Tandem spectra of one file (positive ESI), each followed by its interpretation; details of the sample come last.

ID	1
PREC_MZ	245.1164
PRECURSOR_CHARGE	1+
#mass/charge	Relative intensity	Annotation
91.0535	20	C7H7+ loss of C8H10O3
103.0547	35
107.0486	100	C7H7O+ loss of C8H10O2
108.0531	17
118.0401	11	C8H6O+•
119.0448	10
120.0579	9
120.0898	9
121.0654	40
124.0496	9
133.0650	12	C9H9O+ loss of C6H8O2
136.0561	18
137.0583	21	C8H9O2+ loss of C7H8O
151.0735	28
-> The ion is C15H17O3+. It comes off at 151 s.
Chance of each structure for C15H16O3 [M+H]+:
  Batatasin IV, COc1cc(O)cc(CCc2ccccc2O)c1, p=0.18
  batatasin III, COc1cc(O)cc(CCc2cccc(O)c2)c1, p=0.05
  something else, p=0.77

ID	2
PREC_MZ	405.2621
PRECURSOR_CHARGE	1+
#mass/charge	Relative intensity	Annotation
105.0690	40	C8H9+
133.0998	48	C10H13+
135.1168	58	C10H15+
145.1002	58	C11H13+
147.1165	82	C11H15+
157.1020	41
159.1164	100	C12H15+
161.1313	45	C12H17+
171.1167	40	C13H15+
185.1319	43	C14H17+
199.1481	46	C15H19+
211.1488	43
335.2357	75
353.2466	83
-> The ion is C24H37O5+. Likely class: Steroids and steroid derivatives. It comes off at 156 s.

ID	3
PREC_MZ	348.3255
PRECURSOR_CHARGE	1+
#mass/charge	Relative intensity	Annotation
91.0534	52	C7H7+
119.0805	15
149.0945	13	C10H13O+ loss of C13H29N
162.0852	14
180.1036	18
187.1113	12
196.0284	11
203.1057	11
220.0738	12
242.0305	11
256.2628	100	C16H34NO+ loss of C7H8
257.2702	13
286.1969	16
348.3235	48	precursor
-> The ion is C23H42NO+. Likely class: Benzene and substituted derivatives. It comes off at 164 s.

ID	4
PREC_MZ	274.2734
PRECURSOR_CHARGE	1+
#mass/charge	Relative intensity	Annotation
77.0390	5
81.0697	4	C6H9+ loss of C10H27NO2
95.0879	7
109.0684	4
115.0569	5
171.1193	5
173.1336	7
212.2374	5
224.2521	5
226.2517	100	C15H32N+ loss of CH4O2
227.2551	20
238.2527	25	C16H32N+ loss of 2 H2O
256.2626	48	C16H34NO+ loss of H2O
257.2619	7
-> The ion is C16H36NO2+. It comes off at 175 s.

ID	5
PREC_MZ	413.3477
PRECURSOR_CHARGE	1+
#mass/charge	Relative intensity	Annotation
110.1058	12
112.0848	20
115.0849	20
116.0689	41
119.0829	14
130.0966	20	C5H12N3O+
147.1147	12
158.0921	100	C6H12N3O2+
175.1183	51	C6H15N4O2+
176.1191	12
353.3159	16	C21H41N2O2+ loss of CH4N2O
354.2970	36
396.3202	23	C22H42N3O3+ loss of NH3
413.3472	78	precursor
-> [M+H]+ of C22H44N4O3. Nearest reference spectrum C16:0 N-Acyl Arginine, CCCCCCCCCCCCCCCC(=O)NC(CCCN=C(N)N)C(=O)O; the fit is partial, so an isomer is as likely. The spectrum does not place double bonds or branches. It comes off at 208 s.

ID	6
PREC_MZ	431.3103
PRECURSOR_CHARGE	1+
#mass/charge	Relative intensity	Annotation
97.0998	8	C7H13+
106.0496	50	C3H8NO3+
109.0995	9
111.1170	15	C8H15+
116.0335	23	C4H6NO3+
143.0434	11
145.0597	100	C5H9N2O3+
163.0719	14
165.0910	63	C10H13O2+
233.2253	17	C17H29+ loss of C5H14N2O6
251.2354	23	C17H31O+ loss of C5H12N2O5
280.2621	35	C18H34NO+ loss of C4H9NO5
298.2715	10	C18H36NO2+ loss of C4H7NO4
395.2926	12
-> C22H43N2O6+; most likely C22H42N2O6 as [M+H]+. No structure assigned. Likely class: Carboxylic acids and derivatives. It comes off at 222 s.
Chance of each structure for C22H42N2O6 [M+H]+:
  N-3-hydroxy-13-methyl-hexadecanoyl glycyl-serine, CC(C)CCCCCCCCCCCC(O)CC(=O)NCC(=O)NC(CO)C(=O)O, p=0.30
  CCCC(C)CCCCCCCCCC(O)CC(=O)NCC(=O)NC(CO)C(=O)O, p=0.07
  CCCCCCCCCCCCCCC(O)CC(=O)NCC(=O)NC(CO)C(=O)O (in silico), p=0.07
  something else, p=0.56

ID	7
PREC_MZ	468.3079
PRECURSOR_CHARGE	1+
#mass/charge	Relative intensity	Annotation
95.0840	8
98.9829	15	H4O4P+
109.1000	10	C8H13+
155.0093	12	C3H8O5P+
253.2511	4	C17H33O+
292.2936	5
293.3015	23
296.2931	15	C19H38NO+ loss of C3H9O6P
297.2919	6
311.3146	8
327.2896	100
328.2929	26
329.2966	8
407.2559	5
-> lysophosphatidylethanolamine; LPE 17:0; C22H46NO7P; [M+H]+. It comes off at 233 s.

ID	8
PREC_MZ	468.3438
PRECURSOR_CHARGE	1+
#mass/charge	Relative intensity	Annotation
98.0926	6
98.9841	28	H4O4P+
133.0865	8
142.0252	6	C2H9NO4P+
154.9836	6
155.0123	34
184.0754	6
283.1690	7
294.3145	100	C20H40N+ loss of C3H11O6P
295.3160	39
312.3238	19	C20H42NO+ loss of C3H9O5P
313.3237	10
425.3031	7
466.3311	8
-> The ion is C23H51NO6P+. It comes off at 265 s.

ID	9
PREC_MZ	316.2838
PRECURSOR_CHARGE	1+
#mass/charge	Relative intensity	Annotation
95.0845	58	C7H11+
97.0999	20	C7H13+
105.0685	36	C8H9+
107.0873	43
109.1003	42	C8H13+
123.1164	56	C9H15+ loss of C9H23NO3
133.1001	40	C10H13+ loss of C8H25NO3
137.1323	29	C10H17+ loss of C8H21NO3
141.0918	22
141.1265	100	C9H17O+ loss of C9H21NO2
147.1156	23	C11H15+ loss of C7H23NO3
169.1609	26
253.2498	43
263.2344	34
-> C18H38NO3+; most likely C18H34O3 as [M+NH4]+. No structure assigned. Likely class: Fatty Acyls. It comes off at 283 s.
Chance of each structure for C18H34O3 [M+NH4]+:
  10-Oxooctadecanoic acid, CCCCCCCCC(=O)CCCCCCCCC(=O)O, p=0.48
  9-Oxooctadecanoic acid, CCCCCCCCCC(=O)CCCCCCCC(=O)O, p=0.03
  something else, p=0.49

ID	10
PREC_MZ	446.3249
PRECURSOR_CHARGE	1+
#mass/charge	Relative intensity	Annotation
91.0490	4
105.0604	4
119.0488	5	C8H7O+
123.0426	16	C7H7O2+
136.0751	100	C8H10NO+
147.0429	14	C9H7O2+
149.0954	6	C10H13O+
161.0988	4
165.0545	43	C9H9O3+
165.0900	5	C10H13O2+
166.0935	4
177.0538	4	C10H9O3+
182.0801	31	C9H12NO3+
183.0809	5
-> The ion is C27H44NO4+. Likely class: Carboxylic acids and derivatives. It comes off at 309 s.

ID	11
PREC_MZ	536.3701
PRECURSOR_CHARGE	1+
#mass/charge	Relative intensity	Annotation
96.0862	12
120.9675	19	C2H2O4P+
123.1165	13	C9H15+
129.0544	13	C6H9O3+
155.0099	12	C3H8O5P+
184.0723	29	C5H15NO4P+
321.3100	16
364.3566	30	C24H46NO+ loss of C3H9O6P
365.3624	16
377.3500	12
395.3499	100	C25H47O3+ loss of C2H8NO4P
396.3530	58
397.3524	13
522.5171	13
-> The ion is C27H55NO7P+. Likely class: Glycerophospholipids. It comes off at 311 s.

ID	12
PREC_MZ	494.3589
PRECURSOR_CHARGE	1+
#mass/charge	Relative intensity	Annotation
89.0614	5
133.0840	7
134.0656	4
155.0089	10	C3H8O5P+
184.0726	19
283.1729	7
322.3454	100	C22H44N+ loss of C3H9O6P
323.3496	27
324.3528	6
340.3568	25	C22H46NO+ loss of C3H7O5P
341.3627	9
352.3239	7
420.3224	10	C22H47NO4P+ loss of C3H6O2
494.3605	9	precursor
-> [M+H]+ of C25H52NO6P. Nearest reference: LPE O-20:1; the fit is partial. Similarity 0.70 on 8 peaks. It comes off at 323 s.

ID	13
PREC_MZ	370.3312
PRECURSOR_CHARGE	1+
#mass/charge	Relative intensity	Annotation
86.0954	100	C5H12N+
93.0720	9
95.0843	19	C7H11+
107.0852	16	C8H11+
109.1008	18	C8H13+
111.0430	9	C6H7O2+
111.1166	9	C8H15+
119.0902	10
132.1001	81
147.1134	16
190.0346	9
219.2117	9
224.1268	9
331.2531	9
-> The ion is C22H44NO3+. It comes off at 358 s.

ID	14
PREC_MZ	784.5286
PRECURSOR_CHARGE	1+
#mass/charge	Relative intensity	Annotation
109.1028	4
124.9990	5	C2H6O4P+
146.9816	5
184.0728	100	C5H15NO4P+
185.0776	5
294.2808	4
306.2676	3
312.2542	3
312.2892	8	C19H38NO2+
524.5007	57	C33H66NO3+
525.5037	21
526.5009	10
598.4908	3
764.5098	3
-> C39H79NO12P+; most likely C39H78NO12P as [M+H]+. No structure assigned. Likely class: Sphingolipids. It comes off at 387 s.

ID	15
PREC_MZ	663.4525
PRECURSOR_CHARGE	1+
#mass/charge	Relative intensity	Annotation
184.0740	7
327.0781	6
383.1404	16
439.2028	38	C26H32O4P+
440.2065	11
441.2024	9
495.2644	100	C30H40O4P+ loss of C12H24
496.2701	38
497.2742	6
551.3260	62	C34H48O4P+ loss of C8H16
552.3284	26
607.3884	27	C38H56O4P+ loss of C4H8
608.3966	13	C38H57O4P+•
663.4543	13	precursor
-> [M+H]+ of Tris(2,4-di-tert-butylphenyl)phosphate (C42H63O4P); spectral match. CC(C)(C)c1ccc(OP(=O)(Oc2ccc(C(C)(C)C)cc2C(C)(C)C)Oc2ccc(C(C)(C)C)cc2C(C)(C)C)c(C(C)(C)C)c1. Compound class: Organic acids and derivatives / Organic phosphoric acids and derivatives. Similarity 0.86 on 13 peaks. It comes off at 405 s.

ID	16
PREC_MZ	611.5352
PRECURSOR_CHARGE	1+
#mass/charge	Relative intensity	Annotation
97.1014	7	C7H13+
115.0855	100	C5H11N2O+
116.0700	15	C5H10NO2+
123.1182	8
133.0994	11
251.2353	11	C17H31O+
306.2815	7
333.2898	18
351.2991	25	C21H39N2O2+
352.2894	17
357.3089	21	C20H41N2O3+
366.3048	10
369.3101	35	C21H41N2O3+
611.5342	23	precursor
-> NAOrn 15:0/16:0, CCCCCCCCCCCCCCC(=O)OC(CCCCCCCC)CCCCCCC(=O)NC(CCCN)C(=O)O or a close isomer (C36H70N2O5, [M+H]+). It comes off at 433 s.
Chance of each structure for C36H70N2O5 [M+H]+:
  NAOrn 15:0/16:0, CCCCCCCCCCCCCCC(=O)OC(CCCCCCCC)CCCCCCC(=O)NC(CCCN)C(=O)O, p=0.15
  CCCCCCCCCCCCCC(=O)OC(CCCCCCCC)CCCCCCCC(=O)NC(CCCN)C(=O)O, p=0.12
  5-amino-2-(9-decanoyloxyhenicosanoylamino)pentanoic acid, CCCCCCCCCCCCC(CCCCCCCC(=O)NC(CCCN)C(=O)O)OC(=O)CCCCCCCCC, p=0.08
  5-amino-2-(9-undecanoyloxyicosanoylamino)pentanoic acid, CCCCCCCCCCCC(CCCCCCCC(=O)NC(CCCN)C(=O)O)OC(=O)CCCCCCCCCC, p=0.08
  CCCCCCCCCCCCCCCC(=O)OC(CCCCCCC)CCCCCCC(=O)NC(CCCN)C(=O)O, p=0.05
  something else, p=0.52

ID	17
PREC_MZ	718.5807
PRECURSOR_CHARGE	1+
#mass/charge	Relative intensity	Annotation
184.0707	20
256.2616	16	C16H34NO+
264.2669	52	C18H34N+
282.2783	52	C18H36NO+
283.2830	16
300.2877	32	C18H38NO2+
301.2932	11
318.3012	20
319.3029	11
520.5087	21
538.5171	100	C34H68NO3+ loss of C6H12O6
539.5219	28
556.5281	37	C34H70NO4+ loss of C6H10O5
557.5330	12
-> C40H80NO9+; most likely C40H79NO9 as [M+H]+. No structure assigned. Likely class: Fatty Acyls. It comes off at 434 s.

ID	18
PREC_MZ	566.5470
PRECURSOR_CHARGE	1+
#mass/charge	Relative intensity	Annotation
252.2678	18	C17H34N+
264.2686	100
265.2347	5
265.2688	8
281.3082	9
282.2782	18	C18H36NO+
283.2870	12
284.2934	6
292.2991	34	C20H38N+
293.3054	8
300.2878	9	C18H38NO2+
310.3074	6
312.3394	7
548.5300	6
-> [M+H]+ of Cer 36:1;O2, C36H71NO3 (rule-based lipid annotation). It comes off at 461 s.

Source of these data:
Source: Mus musculus
Instrument: impact
This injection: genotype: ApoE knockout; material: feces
Dataset: ApoE-Knockout Mice Hypoxia Antibiotics
